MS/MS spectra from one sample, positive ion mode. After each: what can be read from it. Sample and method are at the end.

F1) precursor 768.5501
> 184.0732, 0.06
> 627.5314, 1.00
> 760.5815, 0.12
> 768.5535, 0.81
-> The ion is C43H79NO8P+. Likely class: Glycerophospholipids. Estimated probability 0.98. Eluted at 418 s.
Peak assignments: 184.0732 C5H15NO4P+; 627.5314 C41H71O4+ (loss of C2H8NO4P); 768.5535 C43H79NO8P+ precursor

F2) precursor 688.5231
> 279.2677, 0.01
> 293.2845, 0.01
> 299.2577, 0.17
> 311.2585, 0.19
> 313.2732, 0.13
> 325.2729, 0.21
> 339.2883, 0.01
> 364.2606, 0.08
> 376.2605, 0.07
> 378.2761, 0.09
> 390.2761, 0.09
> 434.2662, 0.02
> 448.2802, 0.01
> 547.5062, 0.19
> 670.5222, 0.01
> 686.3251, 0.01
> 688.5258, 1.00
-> C38H75NO7P+; most likely C38H74NO7P as [M+H]+. No structure assigned. Likely class: Glycerophospholipids. Estimated probability 1.00. Eluted at 419 s.
Peak assignments: 279.2677 C19H35O+; 293.2845 C20H37O+; 299.2577 C18H35O3+; 311.2585 C19H35O3+; 313.2732 C19H37O3+; 325.2729 C20H37O3+; 339.2883 C21H39O3+; 364.2606 C18H39NO4P+; 376.2605 C19H39NO4P+; 378.2761 C19H41NO4P+; 390.2761 C20H41NO4P+; 434.2662 C21H41NO6P+; 448.2802 C22H43NO6P+; 547.5062 C36H67O3+ (loss of C2H8NO4P); 688.5258 C38H75NO7P+ precursor

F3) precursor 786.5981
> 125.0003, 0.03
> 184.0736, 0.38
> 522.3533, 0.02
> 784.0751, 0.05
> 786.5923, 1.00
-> Level 3: PC 36:2 | C44H84NO8P | [M+H]+. Eluted at 421 s.
Peak assignments: 125.0003 C2H6O4P+; 184.0736 C5H15NO4P+; 522.3533 C26H53NO7P+; 786.5923 C44H85NO8P+ precursor

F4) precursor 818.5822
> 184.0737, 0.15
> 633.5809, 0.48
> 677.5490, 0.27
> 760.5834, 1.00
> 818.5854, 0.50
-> C44H85NO10P+; most likely C44H84NO10P as [M+H]+. No structure assigned. Likely class: Glycerophospholipids. Estimated probability 0.99. Eluted at 423 s.
Peak assignments: 184.0737 C5H15NO4P+; 633.5809 C41H77O4+ (loss of C3H8NO6P); 677.5490 C38H78O7P+ (loss of C6H7NO3); 760.5834 C42H83NO8P+ (loss of C2H2O2); 818.5854 C44H85NO10P+ precursor

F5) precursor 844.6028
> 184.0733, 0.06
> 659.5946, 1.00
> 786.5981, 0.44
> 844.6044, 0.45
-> PS 40:2, C46H86NO10P, [M+H]+; phosphatidylserine by its class-specific fragments. Sum composition; the individual chains are not resolved. Eluted at 424 s.
Peak assignments: 659.5946 C43H79O4+ (loss of C3H8NO6P); 786.5981 C44H85NO8P+ (loss of C2H2O2); 844.6044 C46H87NO10P+ precursor

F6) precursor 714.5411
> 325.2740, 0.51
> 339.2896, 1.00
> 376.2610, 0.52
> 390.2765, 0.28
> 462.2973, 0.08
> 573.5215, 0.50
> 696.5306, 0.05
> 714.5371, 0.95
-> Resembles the [M+H]+ spectrum of PE O-34:2 (m/z 702.5432); the precursor differs by +C. That gives C40H76NO7P ([M+H]+). The formula is firmer than the structure. Eluted at 425 s.
Peak assignments: 325.2740 C20H37O3+; 339.2896 C21H39O3+; 376.2610 C19H39NO4P+; 390.2765 C20H41NO4P+; 714.5371 C40H77NO7P+ precursor

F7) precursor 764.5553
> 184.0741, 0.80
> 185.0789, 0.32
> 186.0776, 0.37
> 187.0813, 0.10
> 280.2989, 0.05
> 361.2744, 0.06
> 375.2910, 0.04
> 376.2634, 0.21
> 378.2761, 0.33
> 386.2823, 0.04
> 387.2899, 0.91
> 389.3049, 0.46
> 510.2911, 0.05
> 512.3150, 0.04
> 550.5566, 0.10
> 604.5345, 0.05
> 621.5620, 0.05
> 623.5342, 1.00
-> The ion is C44H79NO7P+. Likely class: Glycerophospholipids. Estimated probability 0.93. Eluted at 425 s.
Peak assignments: 184.0741 C5H15NO4P+; 280.2989 C19H38N+; 361.2744 C23H37O3+; 375.2910 C24H39O3+; 378.2761 C19H41NO4P+; 387.2899 C25H39O3+; 389.3049 C25H41O3+; 512.3150 C27H47NO6P+; 550.5566 C36H72NO2+; 621.5620 C43H73O2+ (loss of CH6NO5P)

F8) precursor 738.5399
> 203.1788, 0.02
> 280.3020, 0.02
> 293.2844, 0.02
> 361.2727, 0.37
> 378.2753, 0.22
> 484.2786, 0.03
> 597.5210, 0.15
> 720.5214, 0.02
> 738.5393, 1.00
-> C42H77NO7P+; most likely C42H76NO7P as [M+H]+. No structure assigned. Likely class: Glycerophospholipids. Estimated probability 0.99. Eluted at 427 s.
Peak assignments: 203.1788 C15H23+; 293.2844 C20H37O+; 361.2727 C23H37O3+; 378.2753 C19H41NO4P+; 597.5210 C40H69O3+ (loss of C2H8NO4P); 738.5393 C42H77NO7P+ precursor

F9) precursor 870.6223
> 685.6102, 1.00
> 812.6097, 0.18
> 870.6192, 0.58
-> The ion is C48H89NO10P+. Likely class: Glycerophospholipids. Estimated probability 1.00. Eluted at 428 s.
Peak assignments: 685.6102 C45H81O4+ (loss of C3H8NO6P); 870.6192 C48H89NO10P+ precursor

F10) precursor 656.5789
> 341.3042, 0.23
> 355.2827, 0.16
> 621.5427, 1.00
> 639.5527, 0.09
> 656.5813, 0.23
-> Tentative composition C39H78NO6+. Eluted at 430 s.
Peak assignments: 341.3042 C21H41O3+; 355.2827 C21H39O4+; 621.5427 C39H73O5+ (loss of H2O + NH3); 639.5527 C39H75O6+ (loss of NH3); 656.5813 C39H78NO6+ precursor

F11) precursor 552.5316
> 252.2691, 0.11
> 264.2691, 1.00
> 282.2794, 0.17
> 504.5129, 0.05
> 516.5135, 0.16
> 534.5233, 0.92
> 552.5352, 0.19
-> [M+H]+ of Cer 18:1;O2/17:0, C35H69NO3 (rule-based lipid annotation). Double-bond positions are not determined. Eluted at 432 s.
Peak assignments: 252.2691 C17H34N+; 264.2691 C18H34N+; 282.2794 C18H36NO+; 504.5129 C34H66NO+ (loss of CH4O2); 516.5135 C35H66NO+ (loss of 2 H2O); 534.5233 C35H68NO2+ (loss of H2O); 552.5352 C35H70NO3+ precursor

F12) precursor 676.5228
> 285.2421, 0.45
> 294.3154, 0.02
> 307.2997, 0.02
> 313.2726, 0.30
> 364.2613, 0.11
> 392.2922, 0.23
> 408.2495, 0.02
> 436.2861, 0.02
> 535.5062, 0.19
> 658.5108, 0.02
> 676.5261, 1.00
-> C37H75NO7P+; most likely C37H74NO7P as [M+H]+. No structure assigned. Likely class: Glycerophospholipids. Estimated probability 1.00. Eluted at 432 s.
Peak assignments: 285.2421 C17H33O3+; 294.3154 C20H40N+; 307.2997 C21H39O+; 313.2726 C19H37O3+; 392.2922 C20H43NO4P+; 408.2495 C19H39NO6P+; 535.5062 C35H67O3+ (loss of C2H8NO4P); 676.5261 C37H75NO7P+ precursor

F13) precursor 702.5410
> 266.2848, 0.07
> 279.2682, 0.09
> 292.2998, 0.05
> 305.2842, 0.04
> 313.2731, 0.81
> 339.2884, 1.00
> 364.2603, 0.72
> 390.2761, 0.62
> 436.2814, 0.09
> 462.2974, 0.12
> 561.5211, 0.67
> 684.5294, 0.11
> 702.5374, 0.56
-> Level 3: C39H76NO7P | [M+H]+ | PE O-34:2 or isomer. Compound class: ether phosphatidylethanolamine. Eluted at 432 s.
Peak assignments: 266.2848 C18H36N+; 279.2682 C19H35O+; 313.2731 C19H37O3+; 339.2884 C21H39O3+; 364.2603 C18H39NO4P+; 462.2974 C23H45NO6P+; 684.5294 C39H75NO6P+ (loss of H2O); 702.5374 C39H77NO7P+ precursor

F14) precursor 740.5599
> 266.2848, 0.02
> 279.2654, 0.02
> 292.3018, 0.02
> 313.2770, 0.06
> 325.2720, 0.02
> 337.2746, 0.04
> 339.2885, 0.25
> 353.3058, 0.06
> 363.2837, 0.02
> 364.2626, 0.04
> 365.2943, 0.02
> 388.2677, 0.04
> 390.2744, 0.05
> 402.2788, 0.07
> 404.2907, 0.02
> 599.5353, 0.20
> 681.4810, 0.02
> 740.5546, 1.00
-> Tentative composition C42H79NO7P+. Eluted at 433 s.
Peak assignments: 266.2848 C18H36N+; 292.3018 C20H38N+; 313.2770 C22H35N+•; 325.2720 C20H37O3+; 337.2746 C21H37O3+; 339.2885 C21H39O3+; 353.3058 C22H41O3+; 390.2744 C20H41NO4P+; 404.2907 C21H43NO4P+; 740.5546 C42H79NO7P+ precursor

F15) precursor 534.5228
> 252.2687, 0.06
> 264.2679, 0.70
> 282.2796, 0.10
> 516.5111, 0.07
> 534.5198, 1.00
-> No annotation. Eluted at 435 s.

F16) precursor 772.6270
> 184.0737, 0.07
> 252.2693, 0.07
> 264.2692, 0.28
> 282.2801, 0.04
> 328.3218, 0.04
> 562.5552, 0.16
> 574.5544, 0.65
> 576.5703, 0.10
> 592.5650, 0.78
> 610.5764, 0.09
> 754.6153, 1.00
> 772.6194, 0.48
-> Lipid HexCer 38:1;O3 (C44H85NO9, [M+H]+); chains and positions are not fixed. Estimated probability 0.98. Eluted at 436 s.
Peak assignments: 252.2693 C17H34N+; 264.2692 C18H34N+; 282.2801 C18H36NO+; 328.3218 C20H42NO2+; 562.5552 C37H72NO2+; 574.5544 C38H72NO2+ (loss of C6H14O7); 576.5703 C38H74NO2+ (loss of C6H12O7); 592.5650 C38H74NO3+ (loss of C6H12O6); 610.5764 C38H76NO4+ (loss of C6H10O5); 754.6153 C44H84NO8+ (loss of H2O)

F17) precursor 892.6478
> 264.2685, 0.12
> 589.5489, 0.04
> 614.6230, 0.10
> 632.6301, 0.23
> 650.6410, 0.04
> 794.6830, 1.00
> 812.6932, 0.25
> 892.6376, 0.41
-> C48H94NO11S+; most likely C48H93NO11S as [M+H]+. No structure assigned. Likely class: Sphingolipids. Estimated probability 0.99. Eluted at 437 s.
Peak assignments: 264.2685 C18H34N+; 614.6230 C42H80NO+; 794.6830 C48H92NO7+ (loss of H2O4S); 812.6932 C48H94NO8+ (loss of SO3)

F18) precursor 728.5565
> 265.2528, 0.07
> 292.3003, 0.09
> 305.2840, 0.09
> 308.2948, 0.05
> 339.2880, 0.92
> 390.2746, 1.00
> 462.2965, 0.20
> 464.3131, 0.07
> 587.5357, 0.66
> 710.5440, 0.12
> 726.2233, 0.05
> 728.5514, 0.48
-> C41H79NO7P+; most likely C41H78NO7P as [M+H]+. No structure assigned. Likely class: Glycerophospholipids. Estimated probability 0.96. Eluted at 438 s.
Peak assignments: 265.2528 C18H33O+; 292.3003 C20H38N+; 305.2840 C21H37O+; 308.2948 C20H38NO+; 339.2880 C21H39O3+; 390.2746 C20H41NO4P+; 462.2965 C23H45NO6P+; 464.3131 C23H47NO6P+; 710.5440 C41H77NO6P+ (loss of H2O); 728.5514 C41H79NO7P+ precursor

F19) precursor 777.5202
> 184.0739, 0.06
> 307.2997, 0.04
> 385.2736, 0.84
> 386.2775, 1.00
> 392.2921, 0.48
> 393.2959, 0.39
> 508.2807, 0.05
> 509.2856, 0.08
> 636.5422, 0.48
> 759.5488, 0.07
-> No annotation. Eluted at 438 s.

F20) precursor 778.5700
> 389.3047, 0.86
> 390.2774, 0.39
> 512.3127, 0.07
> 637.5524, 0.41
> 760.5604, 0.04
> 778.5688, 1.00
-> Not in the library, but it fragments like PE O-40:5 offset by -2.0157 = -H2. That gives C45H80NO7P ([M+H]+). The scaffold is a hypothesis. Eluted at 440 s.
Peak assignments: 389.3047 C25H41O3+; 512.3127 C27H47NO6P+; 778.5688 C45H81NO7P+ precursor

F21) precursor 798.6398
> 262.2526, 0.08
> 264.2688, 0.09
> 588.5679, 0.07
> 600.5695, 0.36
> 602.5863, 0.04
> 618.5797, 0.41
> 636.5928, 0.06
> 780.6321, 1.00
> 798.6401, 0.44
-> C46H88NO9+; most likely C46H87NO9 as [M+H]+. No structure assigned. Likely class: Sphingolipids. Estimated probability 0.99. Eluted at 441 s.
Peak assignments: 262.2526 C18H32N+; 264.2688 C18H34N+; 588.5679 C39H74NO2+; 600.5695 C40H74NO2+ (loss of C6H14O7); 602.5863 C40H76NO2+ (loss of C6H12O7); 618.5797 C40H76NO3+ (loss of C6H12O6); 636.5928 C40H78NO4+ (loss of C6H10O5); 780.6321 C46H86NO8+ (loss of H2O); 798.6401 C46H88NO9+ precursor

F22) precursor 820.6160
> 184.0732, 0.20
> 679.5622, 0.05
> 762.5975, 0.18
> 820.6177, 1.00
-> Level 3: PC O-40:6 | C48H86NO7P | [M+H]+. Eluted at 441 s.
Peak assignments: 184.0732 C5H15NO4P+; 762.5975 C46H83O6P+•; 820.6177 C48H87NO7P+ precursor

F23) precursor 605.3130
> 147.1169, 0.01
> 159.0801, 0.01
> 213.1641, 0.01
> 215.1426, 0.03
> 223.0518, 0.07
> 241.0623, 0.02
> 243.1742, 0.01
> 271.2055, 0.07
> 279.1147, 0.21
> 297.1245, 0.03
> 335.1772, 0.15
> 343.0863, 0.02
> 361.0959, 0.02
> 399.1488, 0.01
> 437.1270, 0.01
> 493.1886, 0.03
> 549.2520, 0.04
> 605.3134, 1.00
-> C33H50O6P2, [M+H]+: Bis (2,4-di-tert-butylphenyl) pentaerythritol diphosphite or an isomer (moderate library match). CC(C)(C)c1ccc(OP2OCC3(CO2)COP(Oc2ccc(C(C)(C)C)cc2C(C)(C)C)OC3)c(C(C)(C)C)c1. Eluted at 442 s.
Peak assignments: 159.0801 C11H11O+; 213.1641 C16H21+; 215.1426 C15H19O+; 223.0518 C11H12O3P+; 243.1742 C17H23O+; 271.2055 C19H27O+; 279.1147 C15H20O3P+; 335.1772 C19H28O3P+; 605.3134 C33H51O6P2+ precursor

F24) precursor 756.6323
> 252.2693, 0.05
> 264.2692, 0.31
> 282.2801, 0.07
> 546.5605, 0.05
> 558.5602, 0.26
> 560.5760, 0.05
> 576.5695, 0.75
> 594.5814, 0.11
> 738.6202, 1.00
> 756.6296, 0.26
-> hexosylceramide; HexCer 18:1;O2/20:0; C44H85NO8; [M+H]+. Eluted at 446 s.
Peak assignments: 252.2693 C17H34N+; 264.2692 C18H34N+; 282.2801 C18H36NO+; 546.5605 C37H72NO+; 558.5602 C38H72NO+ (loss of C6H14O7); 560.5760 C38H74NO+ (loss of C6H12O7); 576.5695 C38H74NO2+ (loss of C6H12O6); 594.5814 C38H76NO3+ (loss of C6H10O5); 738.6202 C44H84NO7+ (loss of H2O); 756.6296 C44H86NO8+ precursor

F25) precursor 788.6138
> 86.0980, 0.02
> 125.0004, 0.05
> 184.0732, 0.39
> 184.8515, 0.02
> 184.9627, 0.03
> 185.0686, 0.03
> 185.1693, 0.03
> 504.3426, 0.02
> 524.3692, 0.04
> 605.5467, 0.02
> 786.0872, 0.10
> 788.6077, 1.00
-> phosphatidylcholine; PC 36:1; C44H86NO8P; [M+H]+. Eluted at 447 s.
Peak assignments: 125.0004 C2H6O4P+; 184.0732 C5H15NO4P+; 504.3426 C26H51NO6P+; 524.3692 C26H55NO7P+; 605.5467 C39H73O4+ (loss of C5H14NO4P); 788.6077 C44H87NO8P+ precursor

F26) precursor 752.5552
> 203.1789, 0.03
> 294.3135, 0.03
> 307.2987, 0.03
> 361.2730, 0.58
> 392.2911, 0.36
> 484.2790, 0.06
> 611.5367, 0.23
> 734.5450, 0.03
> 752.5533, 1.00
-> C43H78NO7P, [M+H]+: PE O-38:5 or an isomer (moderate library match). Class: ether phosphatidylethanolamine. Eluted at 448 s.
Peak assignments: 203.1789 C15H23+; 307.2987 C21H39O+; 361.2730 C23H37O3+; 392.2911 C20H43NO4P+; 734.5450 C43H77NO6P+ (loss of H2O); 752.5533 C43H79NO7P+ precursor

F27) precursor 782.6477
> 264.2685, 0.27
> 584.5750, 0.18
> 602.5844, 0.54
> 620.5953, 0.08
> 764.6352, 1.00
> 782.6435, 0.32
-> C46H88NO8+; most likely C46H87NO8 as [M+H]+. No structure assigned. Likely class: Sphingolipids. Estimated probability 0.94. Eluted at 448 s.
Peak assignments: 264.2685 C18H34N+; 584.5750 C40H74NO+ (loss of C6H14O7); 602.5844 C40H76NO2+ (loss of C6H12O6); 620.5953 C40H78NO3+ (loss of C6H10O5); 764.6352 C46H86NO7+ (loss of H2O); 782.6435 C46H88NO8+ precursor

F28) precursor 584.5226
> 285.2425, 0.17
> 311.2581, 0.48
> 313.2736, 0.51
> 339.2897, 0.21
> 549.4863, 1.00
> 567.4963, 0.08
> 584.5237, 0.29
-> Fragments are those of a diacylglycerol. Mass fits DG 32:1, C35H66O5, as [M+NH4]+. Eluted at 450 s.
Peak assignments: 285.2425 C17H33O3+; 311.2581 C19H35O3+; 313.2736 C19H37O3+; 339.2897 C21H39O3+; 549.4863 C35H65O4+ (loss of H2O + NH3); 567.4963 C35H67O5+ (loss of NH3); 584.5237 C35H70NO5+ precursor

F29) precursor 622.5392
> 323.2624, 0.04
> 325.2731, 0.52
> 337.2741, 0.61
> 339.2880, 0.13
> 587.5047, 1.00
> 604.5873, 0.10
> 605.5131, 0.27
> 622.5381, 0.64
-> Level 3: DG 17:1_18:2 | C38H68O5 | [M+NH4]+. Double-bond positions are not determined. Eluted at 451 s.
Peak assignments: 325.2731 C20H37O3+; 337.2741 C21H37O3+; 339.2880 C21H39O3+; 587.5047 C38H67O4+ (loss of H2O + NH3); 605.5131 C38H69O5+ (loss of NH3); 622.5381 C38H72NO5+ precursor

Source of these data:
Organism or sample type: Mus musculus
Method: QTOF positive mode
Treatment: control diet
Genotype: db/+ heterozygote
Material: sciatic nerve
Strain: BKS (C57BLKS/J)
Time: 36 weeks of age
Study: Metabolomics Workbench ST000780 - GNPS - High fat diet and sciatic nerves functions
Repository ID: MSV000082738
